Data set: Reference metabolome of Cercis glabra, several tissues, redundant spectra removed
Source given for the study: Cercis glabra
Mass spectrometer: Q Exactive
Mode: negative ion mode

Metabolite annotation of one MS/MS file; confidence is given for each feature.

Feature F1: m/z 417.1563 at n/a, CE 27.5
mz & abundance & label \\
255.1029 & 100 & C16H15O3- \\
149.0609 & 57 & C9H9O2- \\
59.0139 & 11 & C2H3O2- \\
71.0139 & 7 & C3H3O2- \\
121.0294 & 6 & C7H5O2- \\
109.0297 & 5 & C6H5O2- \\
161.0456 & 5 & C6H9O5- \\
105.0711 & 5 & C8H9- \\
85.0296 & 5 & C4H5O2- \\
113.0246 & 4 & C5H5O3- \\
What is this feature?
Ion C22H25O8-, likely [M-H]- of C22H26O8; structure open. (p = 0.97)

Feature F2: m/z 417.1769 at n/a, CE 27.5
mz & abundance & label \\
59.0138 & 100 & C2H3O2- \\
161.0457 & 50 & C6H9O5- \\
71.0138 & 49 & C3H3O2- \\
139.0766 & 40 & C8H11O2- \\
101.0244 & 27 & C4H5O3- \\
85.0295 & 26 & C4H5O2- \\
113.0245 & 24 & C5H5O3- \\
357.1560 & 24 & C17H25O8- \\
73.0294 & 16 & C3H5O2- \\
111.0816 & 8 & C7H11O- \\
Identity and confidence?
Ion formula C19H29O10-; adduct and structure open. (p = 1.00)

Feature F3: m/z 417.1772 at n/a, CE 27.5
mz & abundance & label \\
59.0139 & 100 & C2H3O2- \\
71.0138 & 28 & C3H3O2- \\
89.0244 & 24 & C3H5O3- \\
357.1562 & 22 & C17H25O8- \\
161.0456 & 16 & C6H9O5- \\
101.0244 & 15 & C4H5O3- \\
113.0245 & 10 & C5H5O3- \\
85.0296 & 10 & C4H5O2- \\
119.0349 & 8 & C4H7O4- \\
179.0565 & 4 & C6H11O6- \\
Which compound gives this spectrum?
Ion formula C19H29O10-; adduct and structure open. (p = 1.00)

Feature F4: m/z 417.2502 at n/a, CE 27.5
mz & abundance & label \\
59.0139 & 100 & C2H3O2- \\
71.0139 & 45 & C3H3O2- \\
89.0245 & 45 & C3H5O3- \\
417.2494 & 35 & C21H37O8- precursor \\
101.0245 & 27 & C4H5O3- \\
113.0248 & 17 & C5H5O3- \\
119.0350 & 16 & C4H7O4- \\
85.0297 & 10 & C4H5O2- \\
179.0564 & 8 & C6H11O6- \\
161.0458 & 7 & C6H9O5- \\
Best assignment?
Ion C21H37O8-, likely [M-H]- of C21H38O8; structure open. Likely class: Prenol lipids. (p = 0.96)

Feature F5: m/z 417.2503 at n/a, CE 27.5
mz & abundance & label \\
59.0138 & 100 & C2H3O2- \\
71.0138 & 49 & C3H3O2- \\
101.0244 & 36 & C4H5O3- \\
417.2498 & 30 & C21H37O8- precursor \\
85.0294 & 26 & C4H5O2- \\
89.0247 & 25 & C3H5O3- \\
161.0454 & 22 & C6H9O5- \\
113.0245 & 21 & C5H5O3- \\
73.0295 & 7 & C3H5O2- \\
55.0188 & 6 & C3H3O- \\
What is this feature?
Ion C21H37O8-, likely [M-H]- of C21H38O8; structure open. Likely class: Prenol lipids. (p = 0.95)

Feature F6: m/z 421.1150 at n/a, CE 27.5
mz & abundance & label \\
313.0575 & 100 & C13H13O9- \\
149.9961 & 94 &  \\
59.0139 & 22 & C2H3O2- \\
151.0038 & 16 &  \\
57.0346 & 12 & C3H5O- \\
125.0245 & 10 & C6H5O3- \\
101.0244 & 7 & C4H5O3- \\
95.0140 & 4 &  \\
123.0090 & 4 &  \\
137.0243 & 4 &  \\
Best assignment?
Ion C20H21O10-, likely [M-H]- of C20H22O10; structure open. (p = 0.96)

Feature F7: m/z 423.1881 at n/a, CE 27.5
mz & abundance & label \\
59.0139 & 100 & C2H3O2- \\
201.1137 & 54 & C10H17O4- \\
87.0452 & 48 & C4H7O2- \\
96.9602 & 27 &  \\
139.1129 & 8 & C9H15O- \\
89.0245 & 8 & C3H5O3- \\
71.0139 & 7 & C3H3O2- \\
225.1128 & 5 & C12H17O4- \\
113.0246 & 5 & C5H5O3- \\
119.0352 & 4 & C4H7O4- \\
What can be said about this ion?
Ion formula C18H31O11-; adduct and structure open. (p = 0.99)

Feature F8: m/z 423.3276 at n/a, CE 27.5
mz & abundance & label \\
205.1601 & 100 & C14H21O- \\
423.3273 & 41 & C29H43O2- precursor \\
Best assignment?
Ion C29H43O2-, likely [M-H]- of C29H44O2; structure open. Likely class: Benzene and substituted derivatives. (p = 0.90).
Candidates for C29H44O2 [M-H]-, with the chance of each: 0.38 CC(C)(C)c1cc(Cc2cc(C(C)(C)C)cc(C(C)(C)C)c2O)c(O)c(C(C)(C)C)c1; 0.16 CC(C)(C)CC(C)(C)c1ccc(O)c(Cc2cc(C(C)(C)CC(C)(C)C)ccc2O)c1; 0.04 CCCCCCCc1cc(C)cc(Cc2cc(C)cc(CCCCCCC)c2O)c1O; 0.42 none of these
